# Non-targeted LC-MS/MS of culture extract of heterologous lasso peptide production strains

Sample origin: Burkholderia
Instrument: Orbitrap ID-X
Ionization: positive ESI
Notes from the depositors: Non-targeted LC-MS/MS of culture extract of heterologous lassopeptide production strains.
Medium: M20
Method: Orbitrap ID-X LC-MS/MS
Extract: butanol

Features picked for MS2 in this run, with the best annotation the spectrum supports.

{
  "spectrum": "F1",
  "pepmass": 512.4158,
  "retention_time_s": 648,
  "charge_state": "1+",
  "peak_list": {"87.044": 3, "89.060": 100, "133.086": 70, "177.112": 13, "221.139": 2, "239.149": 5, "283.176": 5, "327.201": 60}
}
Likely formula C26H54O8 ([M+NH4]+, ion C26H58NO8+). Confidence 0.96.
Chance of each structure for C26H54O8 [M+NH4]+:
- Dodecylheptaglycol, CCCCCCCCCCCCOCCOCCOCCOCCOCCOCCOCCO (0.30)
- CCCCCCCCCCC(C)OCCOCCOCCOCCOCCOCCOCCO (in silico) (0.05)
- not listed (0.65)
Peak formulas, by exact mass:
- 327.201 C14H31O8+
- 283.176 C12H27O7+
- 239.149 C10H23O6+
- 177.112 C8H17O4+
- 133.086 C6H13O3+
- 89.060 C4H9O2+

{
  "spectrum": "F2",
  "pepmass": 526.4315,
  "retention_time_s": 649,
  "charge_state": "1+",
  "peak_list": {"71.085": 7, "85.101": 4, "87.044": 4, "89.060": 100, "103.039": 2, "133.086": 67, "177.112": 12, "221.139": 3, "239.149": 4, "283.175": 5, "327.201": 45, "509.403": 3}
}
Likely formula C27H56O8 ([M+NH4]+, ion C27H60NO8+). Class: Organooxygen compounds. Confidence 0.99.
Chance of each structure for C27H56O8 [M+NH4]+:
- CCCCCCCCCCCCCOCCOCCOCCOCCOCCOCCOCCO (0.19)
- CCCCCCCCCCCC(C)OCCOCCOCCOCCOCCOCCOCCO (in silico) (0.10)
- not listed (0.71)
Peak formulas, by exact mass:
- 327.201 C14H31O8+
- 283.175 C12H27O7+
- 239.149 C10H23O6+
- 85.101 C6H13+
- 71.085 C5H11+

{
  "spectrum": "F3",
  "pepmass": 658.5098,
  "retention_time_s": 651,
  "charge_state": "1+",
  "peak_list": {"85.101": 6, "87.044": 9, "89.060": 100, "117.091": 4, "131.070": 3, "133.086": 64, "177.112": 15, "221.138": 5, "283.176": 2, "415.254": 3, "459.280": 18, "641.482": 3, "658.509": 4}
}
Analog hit: Polidocanol | CCCCCCCCCCCCOCCOCCOCCOCCOCCOCCOCCOCCOCCO | [M+NH4]+ | delta +58.0419 | +C3H6O. Ion C33H72NO11+, neutral C33H68O11. The link is tentative.
Peak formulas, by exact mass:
- 658.509 precursor
- 641.482 C33H69O11+
- 415.254 C18H39O10+
- 283.176 C12H27O7+
- 221.138 C10H21O5+
- 177.112 C8H17O4+
- 133.086 C6H13O3+
- 131.070 C6H11O3+
- 117.091 C6H13O2+
- 89.060 C4H9O2+
- 87.044 C4H7O2+
- 85.101 C6H13+

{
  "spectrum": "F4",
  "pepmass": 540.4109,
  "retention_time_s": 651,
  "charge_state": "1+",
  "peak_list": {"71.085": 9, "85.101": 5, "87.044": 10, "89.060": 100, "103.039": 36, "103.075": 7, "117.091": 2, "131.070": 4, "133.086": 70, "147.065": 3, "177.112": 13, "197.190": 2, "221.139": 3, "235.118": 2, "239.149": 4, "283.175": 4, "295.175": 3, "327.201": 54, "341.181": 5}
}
Likely formula C27H54O9 ([M+NH4]+, ion C27H58NO9+). Confidence 0.98.
Chance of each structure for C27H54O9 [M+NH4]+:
- CCCCCCCCCCCCCOCCOCCOCCOCCOCCOCCOCC(=O)O (0.27)
- CCCCCCCCCCCCCOC(=O)COCCOCCOCCOCCOCCOCCO (in silico) (0.03)
- not listed (0.70)
Peak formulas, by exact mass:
- 341.181 C14H29O9+
- 327.201 C14H31O8+
- 283.175 C12H27O7+
- 239.149 C10H23O6+
- 177.112 C8H17O4+
- 133.086 C6H13O3+
- 103.075 C5H11O2+
- 103.039 C4H7O3+
- 89.060 C4H9O2+
- 87.044 C4H7O2+
- 85.101 C6H13+
- 71.085 C5H11+

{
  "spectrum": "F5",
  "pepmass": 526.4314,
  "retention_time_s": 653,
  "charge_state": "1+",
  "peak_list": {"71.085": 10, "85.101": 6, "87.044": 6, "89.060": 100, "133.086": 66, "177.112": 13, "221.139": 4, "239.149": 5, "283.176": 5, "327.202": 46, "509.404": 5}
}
Likely formula C27H56O8 ([M+NH4]+, ion C27H60NO8+). Confidence 0.99.
Chance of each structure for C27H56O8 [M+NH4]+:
- CCCCCCCCCCCCCOCCOCCOCCOCCOCCOCCOCCO (0.19)
- CCCCCCCCCCCC(C)OCCOCCOCCOCCOCCOCCOCCO (in silico) (0.10)
- not listed (0.71)
Peak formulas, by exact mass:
- 509.404 C27H57O8+
- 327.202 C14H31O8+
- 283.176 C12H27O7+
- 239.149 C10H23O6+
- 87.044 C4H7O2+
- 85.101 C6H13+
- 71.085 C5H11+

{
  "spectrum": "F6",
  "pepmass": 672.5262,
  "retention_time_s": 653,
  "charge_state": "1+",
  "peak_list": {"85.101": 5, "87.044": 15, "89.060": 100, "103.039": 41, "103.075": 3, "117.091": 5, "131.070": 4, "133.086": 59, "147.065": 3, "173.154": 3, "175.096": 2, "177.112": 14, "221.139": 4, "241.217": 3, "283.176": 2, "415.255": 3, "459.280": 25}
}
Likely formula C34H70O11 ([M+NH4]+, ion C34H74NO11+). Confidence 0.91.
Chance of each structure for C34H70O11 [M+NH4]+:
- CCCCCCCCCCCCCCOCCOCCOCCOCCOCCOCCOCCOCCOCCOCCO (0.28)
- CCCCCCCCCCCCC(C)OCCOCCOCCOCCOCCOCCOCCOCCOCCOCCO (in silico) (0.05)
- not listed (0.67)
Peak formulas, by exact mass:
- 459.280 C20H43O11+
- 221.139 C10H21O5+
- 177.112 C8H17O4+
- 133.086 C6H13O3+
- 131.070 C6H11O3+
- 117.091 C6H13O2+
- 103.039 C4H7O3+
- 89.060 C4H9O2+
- 87.044 C4H7O2+
- 85.101 C6H13+

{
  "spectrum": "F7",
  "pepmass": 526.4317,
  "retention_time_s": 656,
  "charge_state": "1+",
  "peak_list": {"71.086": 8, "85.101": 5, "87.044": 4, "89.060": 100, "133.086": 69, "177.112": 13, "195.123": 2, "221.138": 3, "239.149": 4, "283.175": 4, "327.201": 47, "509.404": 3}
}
Likely formula C27H56O8 ([M+NH4]+, ion C27H60NO8+). Class: Organooxygen compounds. Confidence 0.99.
Chance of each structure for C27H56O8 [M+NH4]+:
- CCCCCCCCCCCCCOCCOCCOCCOCCOCCOCCOCCO (0.19)
- CCCCCCCCCCCC(C)OCCOCCOCCOCCOCCOCCOCCO (in silico) (0.10)
- not listed (0.71)
Peak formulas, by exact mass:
- 327.201 C14H31O8+
- 283.175 C12H27O7+
- 239.149 C10H23O6+
- 87.044 C4H7O2+
- 85.101 C6H13+
- 71.086 C5H11+

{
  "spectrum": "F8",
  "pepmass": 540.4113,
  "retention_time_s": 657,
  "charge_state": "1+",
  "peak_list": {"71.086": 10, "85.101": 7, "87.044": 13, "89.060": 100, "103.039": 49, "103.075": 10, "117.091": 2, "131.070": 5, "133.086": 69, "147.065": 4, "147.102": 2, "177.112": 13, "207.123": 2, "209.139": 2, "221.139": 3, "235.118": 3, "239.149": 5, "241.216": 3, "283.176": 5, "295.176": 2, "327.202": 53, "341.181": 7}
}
Likely formula C27H54O9 ([M+NH4]+, ion C27H58NO9+). Confidence 0.98.
Chance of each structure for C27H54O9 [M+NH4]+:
- CCCCCCCCCCCCCOCCOCCOCCOCCOCCOCCOCC(=O)O (0.27)
- CCCCCCCCCCCCCOC(=O)COCCOCCOCCOCCOCCOCCO (in silico) (0.03)
- not listed (0.70)
Peak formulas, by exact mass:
- 341.181 C14H29O9+
- 327.202 C14H31O8+
- 283.176 C12H27O7+
- 239.149 C10H23O6+
- 177.112 C8H17O4+
- 147.065 C6H11O4+
- 133.086 C6H13O3+
- 131.070 C6H11O3+
- 103.075 C5H11O2+
- 103.039 C4H7O3+
- 89.060 C4H9O2+
- 87.044 C4H7O2+
- 85.101 C6H13+
- 71.086 C5H11+

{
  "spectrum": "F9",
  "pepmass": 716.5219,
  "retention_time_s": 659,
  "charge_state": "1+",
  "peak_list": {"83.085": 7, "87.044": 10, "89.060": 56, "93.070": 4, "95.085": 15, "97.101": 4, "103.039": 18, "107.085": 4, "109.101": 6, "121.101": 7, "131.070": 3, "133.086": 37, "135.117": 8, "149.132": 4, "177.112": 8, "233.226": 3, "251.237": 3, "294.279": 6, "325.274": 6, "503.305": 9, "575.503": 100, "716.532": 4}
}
[M+H]+ of PE 34:2, C39H74NO8P (rule-based lipid annotation).
Peak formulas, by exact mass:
- 575.503 C37H67O4+
- 325.274 C20H37O3+
- 294.279 C19H36NO+
- 149.132 C11H17+
- 135.117 C10H15+
- 121.101 C9H13+
- 109.101 C8H13+
- 103.039 C4H7O3+
- 97.101 C7H13+
- 95.085 C7H11+
- 93.070 C7H9+
- 87.044 C4H7O2+
- 83.085 C6H11+

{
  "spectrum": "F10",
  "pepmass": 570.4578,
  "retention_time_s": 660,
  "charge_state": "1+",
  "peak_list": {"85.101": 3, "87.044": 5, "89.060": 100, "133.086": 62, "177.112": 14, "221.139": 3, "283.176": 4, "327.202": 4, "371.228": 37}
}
Likely formula C29H60O9 ([M+NH4]+, ion C29H64NO9+). Class: Organooxygen compounds. Confidence 0.96.
Chance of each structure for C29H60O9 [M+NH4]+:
- CCCCCCCCCCCC(C)OCCOCCOCCOCCOCCOCCOCCOCCO (0.26)
- CCCCCCCCCCCCCOCCOCCOCCOCCOCCOCCOCCOCCO (0.14)
- CCCCCCCCCCC(CC)OCCOCCOCCOCCOCCOCCOCCOCCO (in silico) (0.04)
- CCCCCCC(CCCCCC)OCCOCCOCCOCCOCCOCCOCCOCCO (in silico) (0.03)
- not listed (0.53)
Peak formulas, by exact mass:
- 371.228 C16H35O9+
- 327.202 C14H31O8+
- 283.176 C12H27O7+
- 177.112 C8H17O4+
- 133.086 C6H13O3+
- 89.060 C4H9O2+
- 87.044 C4H7O2+

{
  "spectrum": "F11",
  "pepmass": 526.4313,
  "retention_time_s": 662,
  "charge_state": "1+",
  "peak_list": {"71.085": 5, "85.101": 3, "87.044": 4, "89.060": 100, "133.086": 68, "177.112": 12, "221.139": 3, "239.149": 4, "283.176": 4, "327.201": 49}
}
Likely formula C27H56O8 ([M+NH4]+, ion C27H60NO8+). Confidence 0.99.
Chance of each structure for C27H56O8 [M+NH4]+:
- CCCCCCCCCCCCCOCCOCCOCCOCCOCCOCCOCCO (0.19)
- CCCCCCCCCCCC(C)OCCOCCOCCOCCOCCOCCOCCO (in silico) (0.10)
- not listed (0.71)
Peak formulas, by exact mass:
- 327.201 C14H31O8+
- 283.176 C12H27O7+
- 239.149 C10H23O6+
- 71.085 C5H11+

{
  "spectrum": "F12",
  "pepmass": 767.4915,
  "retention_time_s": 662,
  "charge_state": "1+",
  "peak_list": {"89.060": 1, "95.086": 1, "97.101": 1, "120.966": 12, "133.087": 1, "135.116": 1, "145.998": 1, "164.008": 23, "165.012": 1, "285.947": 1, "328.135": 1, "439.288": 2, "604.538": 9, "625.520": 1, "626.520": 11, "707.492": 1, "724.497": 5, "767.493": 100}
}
Unknown.

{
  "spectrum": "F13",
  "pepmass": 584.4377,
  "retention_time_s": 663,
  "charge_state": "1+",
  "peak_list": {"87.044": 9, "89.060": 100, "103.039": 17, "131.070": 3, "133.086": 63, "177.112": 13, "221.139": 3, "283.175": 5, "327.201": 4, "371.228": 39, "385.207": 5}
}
Likely formula C29H58O10 ([M+NH4]+, ion C29H62NO10+). Confidence 0.99.
Chance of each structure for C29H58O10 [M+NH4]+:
- CCCCCCCCCCCCC(=O)OCCOCCOCCOCCOCCOCCOCCOCCO (in silico) (0.11)
- not listed (0.89)
Peak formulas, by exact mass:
- 385.207 C16H33O10+
- 371.228 C16H35O9+
- 283.175 C12H27O7+
- 177.112 C8H17O4+
- 133.086 C6H13O3+
- 103.039 C4H7O3+
- 89.060 C4H9O2+
- 87.044 C4H7O2+

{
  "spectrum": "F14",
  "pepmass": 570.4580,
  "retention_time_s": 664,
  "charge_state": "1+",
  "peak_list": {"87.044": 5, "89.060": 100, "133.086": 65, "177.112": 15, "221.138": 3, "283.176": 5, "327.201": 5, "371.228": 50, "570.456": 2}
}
Likely formula C29H60O9 ([M+NH4]+, ion C29H64NO9+). Confidence 0.96.
Chance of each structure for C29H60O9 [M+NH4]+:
- CCCCCCCCCCCC(C)OCCOCCOCCOCCOCCOCCOCCOCCO (0.26)
- CCCCCCCCCCCCCOCCOCCOCCOCCOCCOCCOCCOCCO (0.14)
- CCCCCCCCCCC(CC)OCCOCCOCCOCCOCCOCCOCCOCCO (in silico) (0.04)
- CCCCCCC(CCCCCC)OCCOCCOCCOCCOCCOCCOCCOCCO (in silico) (0.03)
- not listed (0.53)
Peak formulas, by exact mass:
- 570.456 precursor
- 371.228 C16H35O9+
- 327.201 C14H31O8+
- 283.176 C12H27O7+
- 177.112 C8H17O4+
- 133.086 C6H13O3+
- 89.060 C4H9O2+
- 87.044 C4H7O2+

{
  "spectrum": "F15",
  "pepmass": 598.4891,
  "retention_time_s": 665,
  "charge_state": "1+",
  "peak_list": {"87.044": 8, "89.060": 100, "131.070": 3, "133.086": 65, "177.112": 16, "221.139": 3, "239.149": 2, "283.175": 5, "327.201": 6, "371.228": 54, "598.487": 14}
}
Likely formula C31H64O9 ([M+NH4]+, ion C31H68NO9+). Confidence 0.93.
Chance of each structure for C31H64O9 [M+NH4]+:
- CCCCCCCCCCCCCCCOCCOCCOCCOCCOCCOCCOCCOCCO (0.26)
- CCCCCCCCCCCCCC(C)OCCOCCOCCOCCOCCOCCOCCOCCO (in silico) (0.05)
- CC(C)CCCC(C)CCCC(C)CCOCCOCCOCCOCCOCCOCCOCCOCCO (0.04)
- not listed (0.65)
Peak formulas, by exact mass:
- 598.487 precursor
- 371.228 C16H35O9+
- 327.201 C14H31O8+
- 283.175 C12H27O7+
- 87.044 C4H7O2+

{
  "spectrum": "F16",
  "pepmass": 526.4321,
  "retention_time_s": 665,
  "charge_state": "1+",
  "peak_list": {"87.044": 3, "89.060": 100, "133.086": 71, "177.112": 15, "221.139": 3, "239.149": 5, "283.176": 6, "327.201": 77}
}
Likely formula C27H56O8 ([M+NH4]+, ion C27H60NO8+). Class: Organooxygen compounds. Confidence 0.99.
Chance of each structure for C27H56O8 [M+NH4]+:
- CCCCCCCCCCCCCOCCOCCOCCOCCOCCOCCOCCO (0.19)
- CCCCCCCCCCCC(C)OCCOCCOCCOCCOCCOCCOCCO (in silico) (0.10)
- not listed (0.71)
Peak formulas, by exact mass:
- 327.201 C14H31O8+
- 283.176 C12H27O7+
- 239.149 C10H23O6+

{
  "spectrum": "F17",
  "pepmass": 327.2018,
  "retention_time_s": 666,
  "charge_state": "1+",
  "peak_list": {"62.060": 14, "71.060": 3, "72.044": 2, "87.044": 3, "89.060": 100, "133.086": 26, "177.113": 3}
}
The ion is C14H31O8+. May be an in-source fragment. Confidence 1.00.
Peak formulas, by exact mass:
- 133.086 C6H13O3+
- 89.060 C4H9O2+

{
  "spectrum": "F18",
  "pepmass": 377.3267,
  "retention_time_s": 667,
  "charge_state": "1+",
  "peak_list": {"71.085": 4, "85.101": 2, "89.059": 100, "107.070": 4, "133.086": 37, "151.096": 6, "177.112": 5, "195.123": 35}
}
Likely formula C21H44O5 ([M+H]+, ion C21H45O5+). Confidence 0.98.
Chance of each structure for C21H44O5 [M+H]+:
- 2-[2-[2-(2-tridecoxyethoxy)ethoxy]ethoxy]ethanol, CCCCCCCCCCCCCOCCOCCOCCOCCO (0.46)
- 2-[2-[2-[2-(11-methyldodecoxy)ethoxy]ethoxy]ethoxy]ethanol, CC(C)CCCCCCCCCCOCCOCCOCCOCCO (0.03)
- not listed (0.51)
Peak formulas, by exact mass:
- 195.123 C8H19O5+
- 151.096 C6H15O4+
- 71.085 C5H11+

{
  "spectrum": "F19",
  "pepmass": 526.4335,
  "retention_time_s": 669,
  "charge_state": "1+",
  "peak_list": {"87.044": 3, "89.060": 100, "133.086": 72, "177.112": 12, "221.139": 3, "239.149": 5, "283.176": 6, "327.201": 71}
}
Likely formula C27H56O8 ([M+NH4]+, ion C27H60NO8+). Confidence 0.99.
Chance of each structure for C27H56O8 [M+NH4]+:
- CCCCCCCCCCCCCOCCOCCOCCOCCOCCOCCOCCO (0.19)
- CCCCCCCCCCCC(C)OCCOCCOCCOCCOCCOCCOCCO (in silico) (0.10)
- not listed (0.71)
Peak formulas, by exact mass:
- 327.201 C14H31O8+
- 283.176 C12H27O7+
- 239.149 C10H23O6+

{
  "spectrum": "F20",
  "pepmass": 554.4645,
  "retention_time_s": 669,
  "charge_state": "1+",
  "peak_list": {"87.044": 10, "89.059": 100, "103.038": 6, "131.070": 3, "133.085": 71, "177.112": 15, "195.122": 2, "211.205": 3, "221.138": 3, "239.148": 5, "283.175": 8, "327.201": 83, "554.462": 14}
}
Likely formula C29H60O8 ([M+NH4]+, ion C29H64NO8+). Confidence 0.99.
Chance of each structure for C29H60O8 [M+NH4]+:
- CCCCCCCCCCCCCCCOCCOCCOCCOCCOCCOCCOCCO (0.24)
- CCCCCCCCCCCCCC(C)OCCOCCOCCOCCOCCOCCOCCO (in silico) (0.06)
- not listed (0.70)
Peak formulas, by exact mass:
- 554.462 precursor
- 327.201 C14H31O8+
- 283.175 C12H27O7+
- 239.148 C10H23O6+
- 103.038 C4H7O3+
- 87.044 C4H7O2+
